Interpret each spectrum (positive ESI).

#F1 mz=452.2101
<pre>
331.1908[0.190] C20H27O4+
317.1568[0.347] C19H25O2S+
286.1891[0.198]
285.1844[1.000] C19H25O2+
275.1099[0.124] C16H19O2S+
267.1735[0.313] C19H23O+
243.1377[0.218] C16H19O2+
225.1267[0.117] C16H17O+
215.1059[0.211] C14H15O2+
122.0260[0.153] C3H8NO2S+
</pre>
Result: Ion C23H34NO6S+, likely [M+H]+ of C23H33NO6S; structure open. Estimated probability 0.92. Retention 4.8 min.

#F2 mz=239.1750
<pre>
239.1749[0.203] C13H23N2O2+ precursor
221.1643[0.272] C13H21N2O+
180.1569[0.099]
179.1539[1.000] C11H19N2+
151.0862[0.062] C8H11N2O+
123.0912[0.187] C7H11N2+
109.0756[0.189] C6H9N2+
</pre>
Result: Ion C13H23N2O2+, likely [M+H]+ of C13H22N2O2; structure open. Estimated probability 0.84. Retention 3.7 min.

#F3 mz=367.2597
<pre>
367.2594[1.000] C20H35N2O4+ precursor
350.2506[0.078]
349.2474[0.331] C20H33N2O3+
308.2410[0.149]
307.2380[0.602] C18H31N2O2+
267.2056[0.046] C15H27N2O2+
249.1956[0.087] C15H25N2O+
207.1825[0.144]
</pre>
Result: Formula C20H34N2O4 ([M+H]+), rings plus double bonds: 5. No structure assigned. Retention 5.0 min.

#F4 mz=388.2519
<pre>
263.2366[0.121] C18H31O+
147.1162[0.048] C11H15+
133.1008[0.042] C10H13+
126.0215[1.000] C2H8NO3S+
123.1168[0.049] C9H15+
109.1002[0.070] C8H13+
108.0106[0.059] C2H6NO2S+
95.0860[0.101] C7H11+
81.0698[0.074] C6H9+
</pre>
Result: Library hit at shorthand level: FA 18:2 amide of taurine | C20H37NO4S | [M+H]+. Retention 6.8 min.

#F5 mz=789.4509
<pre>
789.4489[0.280] C38H61N8O10+ precursor
619.3451[0.316]
597.3406[0.235]
473.2796[0.267]
472.2772[1.000]
397.2458[0.354] C20H29N8O+
298.1758[0.591]
280.1644[0.302] C14H22N3O3+
185.0918[0.307] C8H13N2O3+
120.0801[0.307] C8H10N+
</pre>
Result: Ion C38H61N8O10+, likely [M+H]+ of C38H60N8O10; structure open. Estimated probability 0.96. Retention 4.3 min.

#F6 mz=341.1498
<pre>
341.1496[0.188] C19H21N2O4+ precursor
205.1324[0.107] C12H17N2O+
192.0639[0.106]
148.1110[0.290] C10H14N+
138.0244[0.068]
137.0223[1.000] C7H5O3+
105.0697[0.375] C8H9+
</pre>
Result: Ion C19H21N2O4+, likely [M+H]+ of C19H20N2O4; structure open. Estimated probability 0.95. Retention 5.8 min.

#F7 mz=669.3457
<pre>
669.3365[0.105] C30H49N6O11+ precursor
441.1995[0.229] C21H31NO9+•
413.2030[0.116] C18H29N4O7+
329.1150[0.140]
328.1136[1.000] C13H18N3O7+
230.1599[0.097]
229.1539[0.538] C11H21N2O3+
213.0860[0.325] C9H13N2O4+
185.0918[0.123] C8H13N2O3+
183.1508[0.082]
</pre>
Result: Ion C30H49N6O11+, likely [M+H]+ of C30H48N6O11; structure open. Estimated probability 0.92. Retention 4.0 min.

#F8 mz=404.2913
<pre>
404.2918[1.000] C23H38N3O3+ precursor
361.3021[0.050]
360.3007[0.338] C22H38N3O+
358.2864[0.137]
170.0916[0.344] C7H12N3O2+
153.0646[0.170] C7H9N2O2+
126.1018[0.217] C6H12N3+
110.0796[0.042]
109.0758[0.441] C6H9N2+
96.0669[0.092]
</pre>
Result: Best ion formula, uncertain: C23H38N3O3+. Estimated probability 0.68. Retention 6.1 min.

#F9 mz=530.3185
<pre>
342.2021[0.388] C16H28N3O5+
230.1212[0.176]
229.1182[1.000] C10H17N2O4+
227.1729[0.098]
202.1262[0.094]
201.1221[0.606] C9H17N2O3+
199.1788[0.180]
189.1226[0.214] C8H17N2O3+
183.1137[0.092]
86.0964[0.647] C5H12N+
</pre>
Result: Ion C24H44N5O8+, likely [M+H]+ of C24H43N5O8; structure open. Estimated probability 0.94. Retention 3.9 min.

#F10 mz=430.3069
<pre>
430.3071[1.000] C25H40N3O3+ precursor
387.3203[0.060]
386.3176[0.282]
384.2990[0.072] C24H38N3O+
371.2098[0.033]
170.0920[0.237] C7H12N3O2+
153.0660[0.221] C7H9N2O2+
126.1021[0.157] C6H12N3+
109.0762[0.308] C6H9N2+
96.0684[0.039]
</pre>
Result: Ion C25H40N3O3+, likely [M+H]+ of C25H39N3O3; structure open. Estimated probability 0.95. Retention 6.3 min.

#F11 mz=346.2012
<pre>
346.1992[0.088] C20H28NO4+ precursor
301.1996[0.194]
300.1961[1.000] C19H26NO2+
282.1847[0.084] C19H24NO+
258.1491[0.226] C16H20NO2+
257.1417[0.141]
254.1915[0.106]
240.1379[0.080] C16H18NO+
230.1156[0.177]
206.1166[0.089] C12H16NO2+
</pre>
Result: Composition C20H28NO4+; not identified further. Estimated probability 1.00. Retention 5.3 min.

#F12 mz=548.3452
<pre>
279.1691[0.435] C15H23N2O3+
271.1839[0.154]
270.1799[0.995] C13H24N3O3+
227.1749[0.239] C12H23N2O2+
199.1803[0.309] C11H23N2O+
166.0860[0.177] C9H12NO2+
157.0969[0.592] C7H13N2O2+
129.1021[0.731] C6H13N2O+
120.0815[0.117]
86.0964[1.000] C5H12N+
</pre>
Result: Ion C28H46N5O6+, likely [M+H]+ of C28H45N5O6; structure open. Estimated probability 1.00. Retention 4.5 min.

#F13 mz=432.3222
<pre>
432.3225[1.000] C25H42N3O3+ precursor
414.3102[0.023] C25H40N3O2+
389.3359[0.070]
388.3323[0.277] C24H42N3O+
386.3170[0.047] C24H40N3O+
170.0922[0.228] C7H12N3O2+
153.0654[0.159] C7H9N2O2+
126.1019[0.138] C6H12N3+
109.0757[0.223] C6H9N2+
96.0680[0.035]
</pre>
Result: Ion C25H42N3O3+, likely [M+H]+ of C25H41N3O3; structure open. Estimated probability 0.98. Retention 6.6 min.

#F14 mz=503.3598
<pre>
503.3589[1.000] C28H47N4O4+ precursor
242.1330[0.084]
241.1295[0.753] C10H17N4O3+
224.1010[0.112]
197.1399[0.195] C9H17N4O+
180.1117[0.057] C9H14N3O+
170.0918[0.459] C7H12N3O2+
153.0658[0.119] C7H9N2O2+
126.1015[0.098] C6H12N3+
109.0744[0.098]
</pre>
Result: Ion C28H47N4O4+, likely [M+H]+ of C28H46N4O4; structure open. Estimated probability 0.94. Retention 6.5 min.
Ranked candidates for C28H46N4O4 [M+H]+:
  CCCCCC=CCC=CCCCCCCCC(=O)NCCC(=O)NC(Cc1cncn1C)C(=O)O (in silico), p=0.22
  other, p=0.78

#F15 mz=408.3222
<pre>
408.3217[1.000] C23H42N3O3+ precursor
365.3341[0.085]
364.3321[0.305] C22H42N3O+
362.3165[0.069] C22H40N3O+
170.0923[0.214] C7H12N3O2+
153.0646[0.179] C7H9N2O2+
148.0033[0.265]
126.1026[0.167] C6H12N3+
109.0754[0.288] C6H9N2+
96.0680[0.035]
</pre>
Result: Ion C23H42N3O3+, likely [M+H]+ of C23H41N3O3; structure open. Estimated probability 0.99. Retention 6.8 min.
Ranked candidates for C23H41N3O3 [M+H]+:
  CCCCCCCCCCCCCCCC(=O)NC(Cc1cncn1C)C(=O)O (in silico), p=0.22
  other, p=0.78

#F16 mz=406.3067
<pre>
406.3070[1.000] C23H40N3O3+ precursor
388.2949[0.029] C23H38N3O2+
363.3198[0.071]
362.3163[0.339] C22H40N3O+
360.3016[0.066]
170.0921[0.285] C7H12N3O2+
153.0656[0.266] C7H9N2O2+
126.1019[0.242] C6H12N3+
109.0756[0.345] C6H9N2+
96.0681[0.051]
</pre>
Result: Ion C23H40N3O3+, likely [M+H]+ of C23H39N3O3; structure open. Estimated probability 0.97. Retention 6.4 min.

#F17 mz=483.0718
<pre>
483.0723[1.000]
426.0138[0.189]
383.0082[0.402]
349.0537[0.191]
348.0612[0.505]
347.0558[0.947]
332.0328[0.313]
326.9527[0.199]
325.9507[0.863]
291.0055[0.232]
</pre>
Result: Unknown. Retention 4.0 min.

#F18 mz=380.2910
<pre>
380.2917[1.000] C21H38N3O3+ precursor
337.3038[0.066]
336.3018[0.296]
334.2870[0.099]
170.0917[0.285] C7H12N3O2+
153.0661[0.260] C7H9N2O2+
126.1021[0.266] C6H12N3+
124.0853[0.041]
109.0759[0.371] C6H9N2+
96.0684[0.052]
</pre>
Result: Ion C21H38N3O3+, likely [M+H]+ of C21H37N3O3; structure open. Estimated probability 0.99. Retention 6.2 min.
Ranked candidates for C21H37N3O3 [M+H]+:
  CCCCCCCCCCCCCC(=O)NC(Cc1cncn1C)C(=O)O (in silico), p=0.22
  other, p=0.78

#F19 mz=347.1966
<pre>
347.2001[0.087]
330.1869[0.143]
329.1860[1.000] C19H25N2O3+
301.1536[0.115] C17H21N2O3+
241.1326[0.077] C15H17N2O+
229.1352[0.056]
228.1266[0.052]
</pre>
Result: Ion C19H27N2O4+, likely [M+H]+ of C19H26N2O4; structure open. Estimated probability 0.74. Retention 4.8 min.
Ranked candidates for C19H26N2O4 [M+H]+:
  CCOC(=O)C1CCN(CC(O)c2c[nH]c3ccc(OC)cc23)CC1, p=0.36
  OC1(c2ccc(N3CC4CCC(C3)O4)cn2)CCC2(CC1)OCCO2, p=0.04
  other, p=0.60

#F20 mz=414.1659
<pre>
414.1666[0.423] C21H24N3O6+ precursor
278.1504[0.891]
261.1234[0.743] C14H17N2O3+
217.0982[0.209]
211.1069[0.210] C10H15N2O3+
194.0811[0.629] C10H12NO3+
176.0705[0.326] C10H10NO2+
141.1013[0.224] C7H13N2O+
137.0226[1.000] C7H5O3+
121.0275[0.364] C7H5O2+
</pre>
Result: Ion C21H24N3O6+, likely [M+H]+ of C21H23N3O6; structure open. Estimated probability 0.95. Retention 5.6 min.
Ranked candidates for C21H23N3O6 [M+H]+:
  CC1OC(c2ccccc2O)=NC1C(=O)NCCCNC(=O)c1cccc(O)c1O (in silico), p=0.21
  other, p=0.79

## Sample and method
Source given for the study: food metagenome
Instrument: maXis
Material: ground meat
Extract: ethanol-water (19:1)
Strain: Kroger brand
Method: C18 RP-UHPLC, positive ESI, maXis Impact
Title: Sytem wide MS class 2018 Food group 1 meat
Keywords: meat, food, GFOP
MassIVE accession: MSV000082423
